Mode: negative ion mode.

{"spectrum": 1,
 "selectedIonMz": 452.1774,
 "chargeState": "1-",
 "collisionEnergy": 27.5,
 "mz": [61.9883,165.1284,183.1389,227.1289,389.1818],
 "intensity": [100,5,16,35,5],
 "assignment": ["","C11H17O-","C11H19O2-","C12H19O4-",""]}
Annotation: Level 4: C18H30NO12-.

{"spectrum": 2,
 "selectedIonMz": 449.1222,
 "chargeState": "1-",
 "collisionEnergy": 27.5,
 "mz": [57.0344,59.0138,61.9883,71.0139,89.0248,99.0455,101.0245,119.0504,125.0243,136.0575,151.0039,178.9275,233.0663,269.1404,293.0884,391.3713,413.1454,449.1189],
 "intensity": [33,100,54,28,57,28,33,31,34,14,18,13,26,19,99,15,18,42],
 "assignment": ["C3H5O-","C2H3O2-","","C3H3O2-","C3H5O3-","C5H7O2-","C4H5O3-","C8H7O-","C6H5O3-","","","","C9H13O7-","C14H21O5-","C11H17O9-","","C19H25O10-","precursor"]}
Annotation: Ion formula C19H26ClO10-; adduct and structure open. Class: Organooxygen compounds. Confidence 0.97.

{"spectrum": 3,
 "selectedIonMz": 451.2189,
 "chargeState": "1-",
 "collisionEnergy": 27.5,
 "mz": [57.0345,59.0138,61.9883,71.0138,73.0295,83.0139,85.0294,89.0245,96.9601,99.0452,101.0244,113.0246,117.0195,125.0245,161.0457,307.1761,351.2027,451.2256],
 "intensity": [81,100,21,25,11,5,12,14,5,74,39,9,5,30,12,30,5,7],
 "assignment": ["C3H5O-","C2H3O2-","","C3H3O2-","C3H5O2-","C4H3O2-","C4H5O2-","C3H5O3-","","C5H7O2-","C4H5O3-","C5H5O3-","C4H5O4-","C6H5O3-","C6H9O5-","C14H27O7-","C16H31O8-",""]}
Annotation: Ion formula C20H35O11-; adduct and structure open. Class: Saccharolipids. Confidence 1.00.

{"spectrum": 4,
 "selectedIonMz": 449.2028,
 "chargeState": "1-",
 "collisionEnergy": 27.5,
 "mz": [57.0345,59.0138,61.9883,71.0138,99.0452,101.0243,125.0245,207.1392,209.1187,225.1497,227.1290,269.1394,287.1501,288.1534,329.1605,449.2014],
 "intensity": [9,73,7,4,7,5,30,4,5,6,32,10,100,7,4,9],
 "assignment": ["C3H5O-","C2H3O2-","","C3H3O2-","C5H7O2-","C4H5O3-","C6H5O3-","C13H19O2-","C12H17O3-","C13H21O3-","C12H19O4-","C14H21O5-","C14H23O6-","","C16H25O7-","precursor"]}
Annotation: Ion formula C20H33O11-; adduct and structure open. Confidence 0.99.

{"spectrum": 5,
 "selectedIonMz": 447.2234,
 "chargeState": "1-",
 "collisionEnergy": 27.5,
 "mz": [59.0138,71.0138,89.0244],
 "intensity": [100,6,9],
 "assignment": ["C2H3O2-","C3H3O2-","C3H5O3-"]}
Annotation: Ion formula C21H35O10-; adduct and structure open. Class: Prenol lipids. Confidence 1.00.

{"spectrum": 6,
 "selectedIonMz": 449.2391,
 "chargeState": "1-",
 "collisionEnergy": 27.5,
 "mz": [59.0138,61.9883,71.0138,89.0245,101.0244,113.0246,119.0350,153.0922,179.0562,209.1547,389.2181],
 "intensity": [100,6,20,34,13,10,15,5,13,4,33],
 "assignment": ["C2H3O2-","","C3H3O2-","C3H5O3-","C4H5O3-","C5H5O3-","C4H7O4-","C9H13O2-","C6H11O6-","C13H21O2-","C19H33O8-"]}
Annotation: Ion formula C21H37O10-; adduct and structure open. Confidence 1.00.

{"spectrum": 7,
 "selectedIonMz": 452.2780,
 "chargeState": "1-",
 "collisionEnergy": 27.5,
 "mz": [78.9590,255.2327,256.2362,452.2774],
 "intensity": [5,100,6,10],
 "assignment": ["O3P-","C16H31O2-","","precursor"]}
Annotation: lysophosphatidylethanolamine; LPE 16:0; C21H44NO7P; [M-H]-.

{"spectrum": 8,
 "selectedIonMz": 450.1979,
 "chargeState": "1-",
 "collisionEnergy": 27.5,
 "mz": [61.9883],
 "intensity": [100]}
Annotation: Level 4: C19H32NO11-.

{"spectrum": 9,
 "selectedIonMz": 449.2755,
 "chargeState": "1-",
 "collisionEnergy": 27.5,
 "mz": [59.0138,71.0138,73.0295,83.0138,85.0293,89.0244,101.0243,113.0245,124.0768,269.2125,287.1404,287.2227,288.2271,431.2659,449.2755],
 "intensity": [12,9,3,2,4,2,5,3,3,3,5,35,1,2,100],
 "assignment": ["C2H3O2-","C3H3O2-","C3H5O2-","C4H3O2-","C4H5O2-","C3H5O3-","C4H5O3-","C5H5O3-","","C16H29O3-","","C16H31O4-","","C22H39O8-","precursor"]}
Annotation: Likely formula C22H42O9 ([M-H]-, ion C22H41O9-). Confidence 0.99.
Structure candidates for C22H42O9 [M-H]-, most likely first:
O=C(O)CCCCCCCCCCCCCC(O)COC1OC(CO)C(O)C(O)C1O (in silico) (5%)
O=C(O)CCCCCCCCC(O)CCCCCCOC1OC(CO)C(O)C(O)C1O (in silico) (3%)
O=C(O)CCCCCCC(O)CCCCCCCCOC1OC(CO)C(O)C(O)C1O (in silico) (3%)
O=C(O)CCCCCCCC(O)CCCCCCCOC1OC(CO)C(O)C(O)C1O (in silico) (3%)
something else (86%)

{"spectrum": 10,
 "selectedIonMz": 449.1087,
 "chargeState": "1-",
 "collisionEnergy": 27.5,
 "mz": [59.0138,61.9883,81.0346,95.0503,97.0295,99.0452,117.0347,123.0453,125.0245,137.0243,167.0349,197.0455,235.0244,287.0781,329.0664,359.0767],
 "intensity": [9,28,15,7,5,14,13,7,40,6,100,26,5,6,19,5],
 "assignment": ["C2H3O2-","","C5H5O-","C6H7O-","C5H5O2-","C5H7O2-","C8H5O-","C7H7O2-","C6H5O3-","C7H5O3-","C8H7O4-","C9H9O5-","C11H7O6-","C12H15O8-","C17H13O7-","C18H15O8-"]}
Annotation: Ion formula C21H21O11-; adduct and structure open. Confidence 1.00.

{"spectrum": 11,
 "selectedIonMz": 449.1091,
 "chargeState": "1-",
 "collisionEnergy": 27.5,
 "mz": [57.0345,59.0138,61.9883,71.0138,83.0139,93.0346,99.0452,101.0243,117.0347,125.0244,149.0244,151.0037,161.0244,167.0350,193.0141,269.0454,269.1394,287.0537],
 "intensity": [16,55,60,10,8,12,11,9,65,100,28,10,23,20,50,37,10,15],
 "assignment": ["C3H5O-","C2H3O2-","","C3H3O2-","C4H3O2-","C6H5O-","C5H7O2-","C4H5O3-","C8H5O-","C6H5O3-","C8H5O3-","","C9H5O3-","C8H7O4-","C9H5O5-","C15H9O5-","",""]}
Annotation: Ion formula C21H21O11-; adduct and structure open. Confidence 1.00.

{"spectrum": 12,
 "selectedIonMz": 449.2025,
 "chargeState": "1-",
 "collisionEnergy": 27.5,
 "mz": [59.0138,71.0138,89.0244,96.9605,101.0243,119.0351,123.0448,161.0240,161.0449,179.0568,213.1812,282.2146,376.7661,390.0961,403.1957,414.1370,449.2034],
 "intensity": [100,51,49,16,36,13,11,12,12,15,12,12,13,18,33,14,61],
 "assignment": ["C2H3O2-","C3H3O2-","C3H5O3-","","C4H5O3-","C4H7O4-","C7H7O2-","C9H5O3-","C6H9O5-","C6H11O6-","","","","","","","precursor"]}
Annotation: Ion formula C20H33O11-; adduct and structure open. Confidence 0.99.

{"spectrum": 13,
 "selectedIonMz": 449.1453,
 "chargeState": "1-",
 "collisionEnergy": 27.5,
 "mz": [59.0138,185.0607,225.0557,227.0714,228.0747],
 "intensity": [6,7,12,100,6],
 "assignment": ["C2H3O2-","C12H9O2-","C14H9O3-","C14H11O3-",""]}
Annotation: Piceid, OCC1OC(Oc2cc(O)cc(C=Cc3ccc(O)cc3)c2)C(O)C(O)C1O or a close isomer (C20H22O8, [M+CH3COO]-). Class: Stilbenes. Confidence 0.93.
Structure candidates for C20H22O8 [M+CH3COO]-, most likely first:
Piceid, OCC1OC(Oc2cc(O)cc(C=Cc3ccc(O)cc3)c2)C(O)C(O)C1O (48%)
E-Resveratroloside, OCC1OC(Oc2ccc(C=Cc3cc(O)cc(O)c3)cc2)C(O)C(O)C1O (8%)
something else (44%)

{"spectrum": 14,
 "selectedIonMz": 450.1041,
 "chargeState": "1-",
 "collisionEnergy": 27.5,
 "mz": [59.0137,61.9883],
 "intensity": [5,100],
 "assignment": ["C2H3O2-",""]}
Annotation: Precursor ion composition C20H20NO11-; no structure assigned.

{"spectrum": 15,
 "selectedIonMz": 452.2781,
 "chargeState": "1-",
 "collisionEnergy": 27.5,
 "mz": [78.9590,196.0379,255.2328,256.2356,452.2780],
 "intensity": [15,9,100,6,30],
 "assignment": ["O3P-","C5H11NO5P-","C16H31O2-","","precursor"]}
Annotation: lysophosphatidylethanolamine; LPE 16:0; C21H44NO7P; [M-H]-.

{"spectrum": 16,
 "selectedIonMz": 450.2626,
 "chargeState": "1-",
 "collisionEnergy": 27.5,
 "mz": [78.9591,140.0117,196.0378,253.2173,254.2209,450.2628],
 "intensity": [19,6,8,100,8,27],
 "assignment": ["O3P-","C2H7NO4P-","C5H11NO5P-","C16H29O2-","","precursor"]}
Annotation: Level 3: LPE 16:1 | C21H42NO7P | [M-H]-. The chain is known only by its carbons and double bonds.

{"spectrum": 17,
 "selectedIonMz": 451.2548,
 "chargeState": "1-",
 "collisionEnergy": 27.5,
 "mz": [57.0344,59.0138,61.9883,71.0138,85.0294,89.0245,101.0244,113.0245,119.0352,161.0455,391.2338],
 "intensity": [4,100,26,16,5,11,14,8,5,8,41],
 "assignment": ["","C2H3O2-","","C3H3O2-","C4H5O2-","C3H5O3-","C4H5O3-","C5H5O3-","","C6H9O5-","C19H35O8-"]}
Annotation: Level 3: related to the [M+HCOO]- ion of a known compound, CC(O)CCC1C(COC2OC(CO)C(O)C(O)C2O)CC(O)CC1(C)C, with +CH2 (+14.0157 Da). (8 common, 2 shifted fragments) Ion C21H39O10-, neutral C20H38O8. Most simply one more CH2 (methylated form or homolog), position undetermined. Treat the relationship as a lead only. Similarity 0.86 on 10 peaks.

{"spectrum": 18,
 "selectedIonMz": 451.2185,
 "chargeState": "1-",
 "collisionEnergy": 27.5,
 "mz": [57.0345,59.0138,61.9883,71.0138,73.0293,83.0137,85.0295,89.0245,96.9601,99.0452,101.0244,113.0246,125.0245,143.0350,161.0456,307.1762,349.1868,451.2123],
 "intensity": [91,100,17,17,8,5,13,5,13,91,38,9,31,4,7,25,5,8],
 "assignment": ["C3H5O-","C2H3O2-","","C3H3O2-","C3H5O2-","C4H3O2-","C4H5O2-","C3H5O3-","","C5H7O2-","C4H5O3-","C5H5O3-","C6H5O3-","C6H7O4-","C6H9O5-","C14H27O7-","C16H29O8-",""]}
Annotation: Ion formula C20H35O11-; adduct and structure open. Class: Saccharolipids. Confidence 1.00.

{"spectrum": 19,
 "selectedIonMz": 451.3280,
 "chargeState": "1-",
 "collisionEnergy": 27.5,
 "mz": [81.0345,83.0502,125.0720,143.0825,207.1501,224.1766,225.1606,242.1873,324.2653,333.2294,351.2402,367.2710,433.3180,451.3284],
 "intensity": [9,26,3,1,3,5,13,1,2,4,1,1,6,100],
 "assignment": ["C5H5O-","C5H7O-","C6H9N2O-","C6H11N2O2-","C12H19N2O-","C12H22N3O-","C12H21N2O2-","C12H24N3O2-","C18H34N3O2-","C18H29N4O2-","C18H31N4O3-","C19H35N4O3-","C24H41N4O3-","precursor"]}
Annotation: Ion formula C24H43N4O4-; adduct and structure open. Class: Lactams. Confidence 0.98.

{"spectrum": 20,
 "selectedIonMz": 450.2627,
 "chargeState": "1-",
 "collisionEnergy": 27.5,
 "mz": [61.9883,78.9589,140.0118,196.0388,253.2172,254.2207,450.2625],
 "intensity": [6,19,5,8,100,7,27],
 "assignment": ["","O3P-","C2H7NO4P-","C5H11NO5P-","C16H29O2-","","precursor"]}
Annotation: [M-H]- of LPE 16:1, C21H42NO7P (rule-based lipid annotation).

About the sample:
Organism listed for the study: Pinellia ternata
Acquired on: Q Exactive
Dataset: Reference metabolome of Pinellia ternata, several tissues, redundant spectra removed
